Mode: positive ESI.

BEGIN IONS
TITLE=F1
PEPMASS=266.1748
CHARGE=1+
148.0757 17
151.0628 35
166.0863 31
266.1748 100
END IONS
Ion C15H24NO3+, likely [M+H]+ of C15H23NO3; structure open. Class: Benzene and substituted derivatives. Confidence 1.00. tR 342 s.
Peak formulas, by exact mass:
266.1748 = precursor
166.0863 = C9H12NO2+ loss of C6H12O
151.0628 = C8H9NO2+•
148.0757 = C9H10NO+ loss of C6H14O2
Structure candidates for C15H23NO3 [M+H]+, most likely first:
2-butoxyethyl 4-(dimethylamino)benzoate, CCCCOCCOC(=O)c1ccc(N(C)C)cc1, p=0.46
6-hydroxyhexyl 4-(dimethylamino)benzoate, CN(C)c1ccc(C(=O)OCCCCCCO)cc1, p=0.23
not listed, p=0.31

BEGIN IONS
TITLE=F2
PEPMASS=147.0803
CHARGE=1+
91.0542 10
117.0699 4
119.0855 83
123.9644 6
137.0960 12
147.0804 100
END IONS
Composition C10H11O+; not identified further. Class: Benzene and substituted derivatives. Confidence 1.00. tR 348 s.
Peak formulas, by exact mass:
147.0804 = precursor
119.0855 = C9H11+ loss of CO
117.0699 = C9H9+ loss of CH2O
91.0542 = C7H7+ loss of C3H4O

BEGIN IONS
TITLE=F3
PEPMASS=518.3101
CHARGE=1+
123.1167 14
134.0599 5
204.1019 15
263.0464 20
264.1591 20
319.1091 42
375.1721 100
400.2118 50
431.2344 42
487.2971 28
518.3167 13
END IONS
No confident match or formula. tR 349 s.

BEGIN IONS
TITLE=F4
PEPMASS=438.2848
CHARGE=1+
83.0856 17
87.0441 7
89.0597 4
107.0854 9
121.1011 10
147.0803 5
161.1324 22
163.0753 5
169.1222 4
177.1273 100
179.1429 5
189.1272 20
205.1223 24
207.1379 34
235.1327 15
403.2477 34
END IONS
Ion C24H40NO6+, likely [M+NH4]+ of C24H36O6; structure open. Confidence 0.98. tR 350 s.
Peak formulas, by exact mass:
403.2477 = C24H35O5+ loss of H2O + NH3
235.1327 = C14H19O3+
207.1379 = C13H19O2+
205.1223 = C13H17O2+
189.1272 = C13H17O+
179.1429 = C12H19O+
177.1273 = C12H17O+
169.1222 = C10H17O2+
163.0753 = C10H11O2+
161.1324 = C12H17+
147.0803 = C10H11O+
121.1011 = C9H13+
107.0854 = C8H11+
87.0441 = C4H7O2+
83.0856 = C6H11+

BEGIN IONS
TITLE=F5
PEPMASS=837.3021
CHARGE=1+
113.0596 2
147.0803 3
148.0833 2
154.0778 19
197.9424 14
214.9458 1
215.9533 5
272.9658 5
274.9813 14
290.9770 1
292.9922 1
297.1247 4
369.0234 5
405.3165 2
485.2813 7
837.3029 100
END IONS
Not annotated. tR 353 s.

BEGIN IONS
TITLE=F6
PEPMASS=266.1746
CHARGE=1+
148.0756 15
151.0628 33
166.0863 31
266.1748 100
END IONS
Ion C15H24NO3+, likely [M+H]+ of C15H23NO3; structure open. Confidence 1.00. tR 356 s.
Peak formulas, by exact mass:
266.1748 = precursor
166.0863 = C9H12NO2+ loss of C6H12O
151.0628 = C8H9NO2+•
148.0756 = C9H10NO+ loss of C6H14O2
Structure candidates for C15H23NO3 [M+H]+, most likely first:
2-butoxyethyl 4-(dimethylamino)benzoate, CCCCOCCOC(=O)c1ccc(N(C)C)cc1, p=0.46
6-hydroxyhexyl 4-(dimethylamino)benzoate, CN(C)c1ccc(C(=O)OCCCCCCO)cc1, p=0.23
not listed, p=0.31

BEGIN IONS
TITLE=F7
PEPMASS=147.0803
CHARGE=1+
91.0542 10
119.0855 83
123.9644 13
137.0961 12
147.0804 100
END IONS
Composition C10H11O+; not identified further. Class: Benzene and substituted derivatives. Confidence 1.00. tR 360 s.
Peak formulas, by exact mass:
147.0804 = precursor
119.0855 = C9H11+ loss of CO
91.0542 = C7H7+ loss of C3H4O

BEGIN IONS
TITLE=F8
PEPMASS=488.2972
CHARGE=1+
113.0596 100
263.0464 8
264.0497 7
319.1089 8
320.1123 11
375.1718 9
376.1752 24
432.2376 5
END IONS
No annotation. tR 364 s.

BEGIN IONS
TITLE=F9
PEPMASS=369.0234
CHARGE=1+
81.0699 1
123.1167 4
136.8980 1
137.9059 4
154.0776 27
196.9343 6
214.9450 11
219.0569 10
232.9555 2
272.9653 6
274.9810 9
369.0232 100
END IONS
Unassigned. tR 368 s.

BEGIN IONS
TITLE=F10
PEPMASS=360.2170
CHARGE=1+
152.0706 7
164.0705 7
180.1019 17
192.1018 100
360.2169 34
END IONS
Composition C21H30NO4+; not identified further. Confidence 1.00. tR 374 s.
Peak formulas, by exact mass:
360.2169 = precursor
192.1018 = C11H14NO2+ loss of C10H16O2
180.1019 = C10H14NO2+ loss of C11H16O2
164.0705 = C9H10NO2+ loss of C12H20O2
152.0706 = C8H10NO2+

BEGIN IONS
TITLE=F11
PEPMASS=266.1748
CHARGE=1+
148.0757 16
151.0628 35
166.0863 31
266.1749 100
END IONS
Ion C15H24NO3+, likely [M+H]+ of C15H23NO3; structure open. Class: Benzene and substituted derivatives. Confidence 1.00. tR 378 s.
Peak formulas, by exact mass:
266.1749 = precursor
166.0863 = C9H12NO2+ loss of C6H12O
151.0628 = C8H9NO2+•
148.0757 = C9H10NO+ loss of C6H14O2
Structure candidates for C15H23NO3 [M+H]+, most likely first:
2-butoxyethyl 4-(dimethylamino)benzoate, CCCCOCCOC(=O)c1ccc(N(C)C)cc1, p=0.46
6-hydroxyhexyl 4-(dimethylamino)benzoate, CN(C)c1ccc(C(=O)OCCCCCCO)cc1, p=0.23
not listed, p=0.31

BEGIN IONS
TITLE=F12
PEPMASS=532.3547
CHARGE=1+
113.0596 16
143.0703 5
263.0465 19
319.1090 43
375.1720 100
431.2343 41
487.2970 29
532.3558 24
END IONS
C31H51NO4P+ fits the precursor and fragments; [M+H]+ of C31H50NO4P. Structure not assigned. tR 380 s.
Peak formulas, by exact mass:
532.3558 = precursor
487.2970 = C29H44O4P+ loss of C2H7N
431.2343 = C25H36O4P+ loss of C6H15N
375.1720 = C21H28O4P+ loss of C10H23N
319.1090 = C17H20O4P+
263.0465 = C13H12O4P+

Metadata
Organism or sample type: Homo sapiens
Acquired on: Q Exactive
Clinical group: no disease reported
Extract: methanol-water (1:1)
Method: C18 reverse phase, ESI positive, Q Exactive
Material: tooth powder
Study: phase2 1000 teeth
